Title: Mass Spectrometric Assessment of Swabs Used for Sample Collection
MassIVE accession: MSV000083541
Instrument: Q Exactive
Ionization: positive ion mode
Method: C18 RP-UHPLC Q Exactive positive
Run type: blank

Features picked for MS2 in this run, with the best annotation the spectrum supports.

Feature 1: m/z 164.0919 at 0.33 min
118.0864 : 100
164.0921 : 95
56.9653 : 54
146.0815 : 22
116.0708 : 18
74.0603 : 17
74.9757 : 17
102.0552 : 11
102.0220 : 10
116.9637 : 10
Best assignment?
Ion C6H14NO4+, likely [M+H]+ of C6H13NO4; structure open. Class: Carboxylic acids and derivatives.
Assigned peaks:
164.0921 C6H14NO4+ precursor
146.0815 C6H12NO3+ loss of H2O
118.0864 C5H12NO2+ loss of CH2O2
116.0708 C5H10NO2+ loss of CH4O2
102.0552 C4H8NO2+ loss of C2H6O2
74.0603 C3H8NO+ loss of C3H6O3

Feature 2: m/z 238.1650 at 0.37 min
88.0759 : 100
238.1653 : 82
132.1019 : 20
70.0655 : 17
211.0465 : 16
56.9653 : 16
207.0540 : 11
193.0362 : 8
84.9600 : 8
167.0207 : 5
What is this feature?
Ion C10H24NO5+, likely [M+H]+ of C10H23NO5; structure open.
Assigned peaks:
238.1653 C10H24NO5+ precursor
132.1019 C6H14NO2+
88.0759 C4H10NO+
70.0655 C4H8N+
Structure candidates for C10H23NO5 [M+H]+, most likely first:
OCCNCCOCCOCCOCCO (35%)
other (65%)

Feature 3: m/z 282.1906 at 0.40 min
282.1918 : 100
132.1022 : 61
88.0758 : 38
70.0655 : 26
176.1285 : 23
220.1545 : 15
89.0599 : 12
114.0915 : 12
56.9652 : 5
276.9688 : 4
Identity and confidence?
Ion C12H28NO6+, likely [M+H]+ of C12H27NO6; structure open.
Assigned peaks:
282.1918 C12H28NO6+ precursor
220.1545 C10H22NO4+ loss of C2H6O2
176.1285 C8H18NO3+
132.1022 C6H14NO2+
114.0915 C6H12NO+
89.0599 C4H9O2+
88.0758 C4H10NO+
70.0655 C4H8N+
Structure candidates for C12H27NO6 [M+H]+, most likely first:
OCCOCCOCCOCCN(CCO)CCO (43%)
OCCOCCNCCOCCOCCOCCO (10%)
OCCNCCOCCOCCOCCOCCO (4%)
2-[2-[bis[2-(2-hydroxyethoxy)ethyl]amino]ethoxy]ethanol, OCCOCCN(CCOCCO)CCOCCO (3%)
other (40%)

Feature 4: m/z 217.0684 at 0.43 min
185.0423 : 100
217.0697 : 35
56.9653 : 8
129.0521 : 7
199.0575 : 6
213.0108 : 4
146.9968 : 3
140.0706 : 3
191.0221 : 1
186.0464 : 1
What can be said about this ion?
Ion C7H14NaO6+, likely [M+Na]+ of C7H14O6; structure open.
Assigned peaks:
217.0697 C7H14NaO6+ precursor
199.0575 C7H12NaO5+ loss of H2O
185.0423 C6H10NaO5+ loss of CH4O
129.0521 C4H10NaO3+ loss of C3H4O3

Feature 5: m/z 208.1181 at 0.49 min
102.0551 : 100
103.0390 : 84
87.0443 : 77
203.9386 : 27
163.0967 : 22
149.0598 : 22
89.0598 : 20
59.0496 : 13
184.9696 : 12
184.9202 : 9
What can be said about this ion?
Ion C8H18NO5+, likely [M+H]+ of C8H17NO5; structure open.
Assigned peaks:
163.0967 C7H15O4+ loss of CH3NO
103.0390 C4H7O3+
102.0551 C4H8NO2+
89.0598 C4H9O2+
87.0443 C4H7O2+
59.0496 C3H7O+
Structure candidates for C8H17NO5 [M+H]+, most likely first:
2-[2-[2-(2-hydroxyethoxy)ethoxy]ethoxy]acetamide, NC(=O)COCCOCCOCCO (34%)
2-[2-(2-hydroxyethoxy)ethoxy]ethyl 2-aminoacetate, NCC(=O)OCCOCCOCCO (10%)
other (56%)

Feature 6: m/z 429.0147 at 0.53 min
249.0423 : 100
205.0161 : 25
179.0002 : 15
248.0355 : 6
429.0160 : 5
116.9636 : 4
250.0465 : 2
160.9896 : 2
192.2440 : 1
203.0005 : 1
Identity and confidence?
Unassigned.

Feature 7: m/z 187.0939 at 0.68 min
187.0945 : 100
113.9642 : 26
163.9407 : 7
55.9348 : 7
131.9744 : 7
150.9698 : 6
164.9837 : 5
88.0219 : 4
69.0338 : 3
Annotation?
No confident match or formula.

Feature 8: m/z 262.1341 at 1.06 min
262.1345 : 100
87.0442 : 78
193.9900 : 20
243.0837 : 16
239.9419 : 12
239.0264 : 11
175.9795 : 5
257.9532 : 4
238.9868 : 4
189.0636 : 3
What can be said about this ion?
No confident match or formula.

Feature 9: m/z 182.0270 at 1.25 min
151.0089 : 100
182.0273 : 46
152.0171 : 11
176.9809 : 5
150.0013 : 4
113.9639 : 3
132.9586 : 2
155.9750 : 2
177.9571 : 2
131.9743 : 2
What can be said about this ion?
The ion is C8H8NO2S+.
Assigned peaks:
182.0273 C8H8NO2S+ precursor
152.0171 C7H6NOS+ loss of CH2O
151.0089 C7H5NOS+•
150.0013 C7H4NOS+ loss of CH4O

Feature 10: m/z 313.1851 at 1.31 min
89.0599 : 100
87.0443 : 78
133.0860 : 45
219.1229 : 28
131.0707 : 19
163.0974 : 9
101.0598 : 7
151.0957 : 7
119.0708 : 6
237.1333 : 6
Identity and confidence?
Ion C13H29O8+, likely [M+H]+ of C13H28O8; structure open.
Assigned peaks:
237.1333 C10H21O6+ loss of C3H8O2
219.1229 C10H19O5+ loss of C3H10O3
163.0974 C7H15O4+
151.0957 C6H15O4+
131.0707 C6H11O3+
119.0708 C5H11O3+
101.0598 C5H9O2+
89.0599 C4H9O2+
87.0443 C4H7O2+

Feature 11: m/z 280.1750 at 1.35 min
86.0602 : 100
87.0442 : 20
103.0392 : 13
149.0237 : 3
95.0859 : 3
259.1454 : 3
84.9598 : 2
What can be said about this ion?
The ion is C12H26NO6+.
Assigned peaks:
103.0392 C4H7O3+
87.0442 C4H7O2+
86.0602 C4H8NO+

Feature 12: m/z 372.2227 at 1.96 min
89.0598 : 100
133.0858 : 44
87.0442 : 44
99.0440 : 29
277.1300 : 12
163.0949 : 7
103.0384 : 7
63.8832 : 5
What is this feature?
Ion C15H34NO9+, likely [M+NH4]+ of C15H30O9; structure open.
Assigned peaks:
103.0384 C4H7O3+
99.0440 C5H7O2+
89.0598 C4H9O2+
87.0442 C4H7O2+
Structure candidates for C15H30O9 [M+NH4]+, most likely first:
O=C(O)CCOCCOCCOCCOCCOCCOCCO (23%)
COC(=O)COCCOCCOCCOCCOCCOCCO (10%)
other (67%)

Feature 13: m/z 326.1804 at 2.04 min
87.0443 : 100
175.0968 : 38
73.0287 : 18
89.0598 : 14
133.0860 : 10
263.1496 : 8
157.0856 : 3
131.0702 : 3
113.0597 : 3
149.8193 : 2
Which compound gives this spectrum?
Ion C13H28NO8+, likely [M+NH4]+ of C13H24O8; structure open. Class: Carboxylic acids and derivatives.
Assigned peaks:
263.1496 C12H23O6+ loss of CH5NO2
175.0968 C8H15O4+
89.0598 C4H9O2+
87.0443 C4H7O2+
73.0287 C3H5O2+
Structure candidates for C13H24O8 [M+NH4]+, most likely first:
O=CCOCCOCCOCCOCCOCCOC=O (in silico) (12%)
CC(=O)OCCOCCOCCOCCOCCOC=O (in silico) (9%)
other (79%)

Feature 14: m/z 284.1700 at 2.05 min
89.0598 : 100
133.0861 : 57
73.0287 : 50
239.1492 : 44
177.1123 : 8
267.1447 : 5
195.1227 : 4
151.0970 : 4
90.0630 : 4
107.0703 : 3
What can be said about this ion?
Ion C11H26NO7+, likely [M+NH4]+ of C11H22O7; structure open. Class: Carboxylic acids and derivatives.
Assigned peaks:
267.1447 C11H23O7+ loss of NH3
239.1492 C10H23O6+ loss of CH3NO
195.1227 C8H19O5+ loss of C3H7NO2
89.0598 C4H9O2+
73.0287 C3H5O2+
Structure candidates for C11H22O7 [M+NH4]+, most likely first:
O=COCCOCCOCCOCCOCCO (in silico) (21%)
other (79%)

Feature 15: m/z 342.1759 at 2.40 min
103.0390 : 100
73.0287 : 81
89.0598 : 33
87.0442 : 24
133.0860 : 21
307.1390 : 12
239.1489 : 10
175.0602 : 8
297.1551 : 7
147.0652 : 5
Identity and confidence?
Ion C13H28NO9+, likely [M+NH4]+ of C13H24O9; structure open.
Assigned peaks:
307.1390 C13H23O8+ loss of H2O + NH3
297.1551 C12H25O8+ loss of CH3NO
239.1489 C10H23O6+
175.0602 C7H11O5+
147.0652 C6H11O4+
103.0390 C4H7O3+
89.0598 C4H9O2+
87.0442 C4H7O2+
73.0287 C3H5O2+
Structure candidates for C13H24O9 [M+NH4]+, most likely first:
O=COCCOCCOCCOCCOCCOCC(=O)O (in silico) (9%)
O=COC(=O)COCCOCCOCCOCCOCCO (in silico) (6%)
other (85%)

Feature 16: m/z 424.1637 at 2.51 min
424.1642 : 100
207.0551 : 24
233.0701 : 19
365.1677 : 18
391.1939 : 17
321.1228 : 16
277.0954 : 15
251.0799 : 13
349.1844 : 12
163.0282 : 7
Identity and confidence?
Unknown.

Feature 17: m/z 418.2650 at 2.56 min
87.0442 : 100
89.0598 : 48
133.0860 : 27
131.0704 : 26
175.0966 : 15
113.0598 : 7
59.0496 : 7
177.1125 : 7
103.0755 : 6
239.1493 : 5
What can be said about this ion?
Ion C17H40NO10+, likely [M+NH4]+ of C17H36O10; structure open.
Assigned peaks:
239.1493 C10H23O6+
175.0966 C8H15O4+
131.0704 C6H11O3+
113.0598 C6H9O2+
103.0755 C5H11O2+
89.0598 C4H9O2+
87.0442 C4H7O2+
59.0496 C3H7O+

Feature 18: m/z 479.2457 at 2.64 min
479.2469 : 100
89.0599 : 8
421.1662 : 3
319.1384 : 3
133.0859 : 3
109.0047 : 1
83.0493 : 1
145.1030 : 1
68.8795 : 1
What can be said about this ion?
Ion C20H40NaO11+, likely [M+Na]+ of C20H40O11; structure open. Another ion of the same compound would help confirm this.
Assigned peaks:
479.2469 C20H40NaO11+ precursor
89.0599 C4H9O2+
83.0493 C5H7O+

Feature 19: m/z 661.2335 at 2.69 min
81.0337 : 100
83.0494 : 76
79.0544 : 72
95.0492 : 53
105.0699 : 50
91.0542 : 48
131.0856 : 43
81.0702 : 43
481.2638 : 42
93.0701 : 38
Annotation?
C29H41O17+ fits the precursor and fragments; [M+H]+ of C29H40O17. Structure not assigned.
Assigned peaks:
131.0856 C10H11+
105.0699 C8H9+
95.0492 C6H7O+
93.0701 C7H9+
91.0542 C7H7+
83.0494 C5H7O+
81.0702 C6H9+
81.0337 C5H5O+
79.0544 C6H7+

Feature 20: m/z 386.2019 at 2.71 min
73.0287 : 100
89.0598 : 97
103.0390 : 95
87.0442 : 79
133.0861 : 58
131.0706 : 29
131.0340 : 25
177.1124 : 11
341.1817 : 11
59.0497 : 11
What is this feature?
Ion C15H32NO10+, likely [M+NH4]+ of C15H28O10; structure open.
Assigned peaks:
341.1817 C14H29O9+ loss of CH3NO
131.0706 C6H11O3+
131.0340 C5H7O4+
103.0390 C4H7O3+
89.0598 C4H9O2+
87.0442 C4H7O2+
73.0287 C3H5O2+
59.0497 C3H7O+

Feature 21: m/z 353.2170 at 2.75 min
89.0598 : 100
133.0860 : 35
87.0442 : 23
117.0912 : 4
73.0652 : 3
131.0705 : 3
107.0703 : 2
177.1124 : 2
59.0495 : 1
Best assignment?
The ion is C16H33O8+.
Assigned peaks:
117.0912 C6H13O2+
89.0598 C4H9O2+
87.0442 C4H7O2+
Structure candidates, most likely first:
Octaethylene glycol, OCCOCCOCCOCCOCCOCCOCCOCCO as [M+H-H2O]+ (40%)
1,4,7,10,13,16,19,22-octaoxacyclotetracosane, C1COCCOCCOCCOCCOCCOCCOCCO1 as [M+H]+ (39%)
other (21%)

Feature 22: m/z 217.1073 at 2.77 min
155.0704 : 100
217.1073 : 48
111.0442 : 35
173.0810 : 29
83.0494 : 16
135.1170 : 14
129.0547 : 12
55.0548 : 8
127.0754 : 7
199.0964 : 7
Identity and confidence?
The ion is C10H17O5+.
Assigned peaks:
217.1073 C10H17O5+ precursor
199.0964 C10H15O4+ loss of H2O
173.0810 C8H13O4+ loss of C2H4O
155.0704 C8H11O3+ loss of C2H6O2
129.0547 C6H9O3+ loss of C4H8O2
127.0754 C7H11O2+ loss of C3H6O3
111.0442 C6H7O2+
83.0494 C5H7O+
55.0548 C4H7+

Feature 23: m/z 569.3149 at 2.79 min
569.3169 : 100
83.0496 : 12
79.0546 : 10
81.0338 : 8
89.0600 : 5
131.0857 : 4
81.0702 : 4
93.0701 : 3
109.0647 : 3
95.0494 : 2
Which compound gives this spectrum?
[M+Na]+ of C24H50O13: dodecaethylene glycol, OCCOCCOCCOCCOCCOCCOCCOCCOCCOCCOCCOCCO. Another ion of the same compound would help confirm this.
Assigned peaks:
569.3169 C24H50NaO13+ precursor
131.0857 C10H11+
109.0647 C7H9O+
95.0494 C6H7O+
93.0701 C7H9+
89.0600 C4H9O2+ (*CCOCCO)
83.0496 C5H7O+
81.0702 C6H9+
81.0338 C5H5O+
79.0546 C6H7+

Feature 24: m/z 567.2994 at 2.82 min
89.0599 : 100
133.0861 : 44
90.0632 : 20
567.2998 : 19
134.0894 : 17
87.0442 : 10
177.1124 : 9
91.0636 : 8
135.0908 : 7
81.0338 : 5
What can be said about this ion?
Ion C24H48NaO13+, likely [M+Na]+ of C24H48O13; structure open. Class: Carboxylic acids and derivatives. Another ion of the same compound would help confirm this.
Assigned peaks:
567.2998 C24H48NaO13+ precursor
89.0599 C4H9O2+
87.0442 C4H7O2+
81.0338 C5H5O+

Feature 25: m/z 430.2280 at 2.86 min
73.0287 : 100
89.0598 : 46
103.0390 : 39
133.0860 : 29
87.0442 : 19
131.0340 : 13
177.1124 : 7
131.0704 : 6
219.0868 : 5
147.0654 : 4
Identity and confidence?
Ion C17H36NO11+, likely [M+NH4]+ of C17H32O11; structure open.
Assigned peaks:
219.0868 C9H15O6+
147.0654 C6H11O4+
131.0704 C6H11O3+
131.0340 C5H7O4+
103.0390 C4H7O3+
89.0598 C4H9O2+
87.0442 C4H7O2+
73.0287 C3H5O2+
Structure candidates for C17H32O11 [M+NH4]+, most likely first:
O=COCCOCCOCCOCCOCCOCCOCCOCC(=O)O (in silico) (9%)
COC(=O)COCCOCCOCCOCCOCCOCCOCC(=O)O (4%)
other (87%)

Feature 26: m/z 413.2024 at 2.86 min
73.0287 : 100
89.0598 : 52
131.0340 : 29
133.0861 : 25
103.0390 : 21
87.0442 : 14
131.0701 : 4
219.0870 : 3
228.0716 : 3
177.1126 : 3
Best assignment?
Ion C17H33O11+, likely [M+H]+ of C17H32O11; structure open. Class: Carboxylic acids and derivatives.
Assigned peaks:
131.0340 C5H7O4+
103.0390 C4H7O3+
89.0598 C4H9O2+
87.0442 C4H7O2+
73.0287 C3H5O2+

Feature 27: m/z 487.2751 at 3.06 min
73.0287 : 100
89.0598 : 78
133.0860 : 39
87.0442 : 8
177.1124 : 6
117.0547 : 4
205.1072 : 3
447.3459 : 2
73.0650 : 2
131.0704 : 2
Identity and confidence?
Level 3: related to the [M+H]+ ion of undecaethylene glycol, OCCOCCOCCOCCOCCOCCOCCOCCOCCOCCOCCO, with -CH4 (-16.0313 Da). That gives C21H42O12 ([M+H]+). Treat the relationship as a lead only.
Assigned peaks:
205.1072 C9H17O5+
131.0704 C6H11O3+
117.0547 C5H9O3+
89.0598 C4H9O2+
87.0442 C4H7O2+
73.0287 C3H5O2+

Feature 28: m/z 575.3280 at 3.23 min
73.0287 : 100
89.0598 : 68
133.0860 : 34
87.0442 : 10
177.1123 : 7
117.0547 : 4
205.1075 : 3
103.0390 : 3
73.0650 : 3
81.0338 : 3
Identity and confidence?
The ion is C25H51O14+. Class: Carboxylic acids and derivatives.
Assigned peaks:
89.0598 C4H9O2+
87.0442 C4H7O2+
73.0287 C3H5O2+

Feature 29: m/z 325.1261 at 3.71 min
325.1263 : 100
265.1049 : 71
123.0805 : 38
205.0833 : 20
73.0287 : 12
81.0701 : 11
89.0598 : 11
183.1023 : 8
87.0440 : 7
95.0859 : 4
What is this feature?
Ion C14H22NaO7+, likely [M+Na]+ of C14H22O7; structure open.
Assigned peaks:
325.1263 C14H22NaO7+ precursor
265.1049 C12H18NaO5+ loss of C2H4O2
205.0833 C10H14NaO3+
183.1023 C10H15O3+
123.0805 C8H11O+
95.0859 C7H11+
89.0598 C4H9O2+
87.0440 C4H7O2+
81.0701 C6H9+
73.0287 C3H5O2+
Structure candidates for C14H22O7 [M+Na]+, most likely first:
(5,6-diacetyloxy-3,4-dimethyloxan-2-yl)methyl acetate, CC(=O)OCC1OC(OC(C)=O)C(OC(C)=O)C(C)C1C (19%)
CC(=O)OCC(OC(C)=O)C1CCC(C(C)OC(C)=O)O1 (7%)
(3,6-diacetyloxy-4,5-dimethyloxan-2-yl)methyl acetate, CC(=O)OCC1OC(OC(C)=O)C(C)C(C)C1OC(C)=O (6%)
(3,4-diacetyloxy-5,6-dimethyloxan-2-yl)methyl acetate, CC(=O)OCC1OC(C)C(C)C(OC(C)=O)C1OC(C)=O (5%)
(3,5-diacetyloxy-4,6-dimethyloxan-2-yl)methyl acetate, CC(=O)OCC1OC(C)C(OC(C)=O)C(C)C1OC(C)=O (5%)
other (58%)

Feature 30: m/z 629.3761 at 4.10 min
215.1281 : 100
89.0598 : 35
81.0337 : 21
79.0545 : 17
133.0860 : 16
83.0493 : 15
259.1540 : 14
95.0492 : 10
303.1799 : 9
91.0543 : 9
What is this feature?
The ion is C29H57O14+.
Assigned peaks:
303.1799 C15H27O6+
259.1540 C13H23O5+
215.1281 C11H19O4+
95.0492 C6H7O+
91.0543 C7H7+
89.0598 C4H9O2+
83.0493 C5H7O+
81.0337 C5H5O+
79.0545 C6H7+
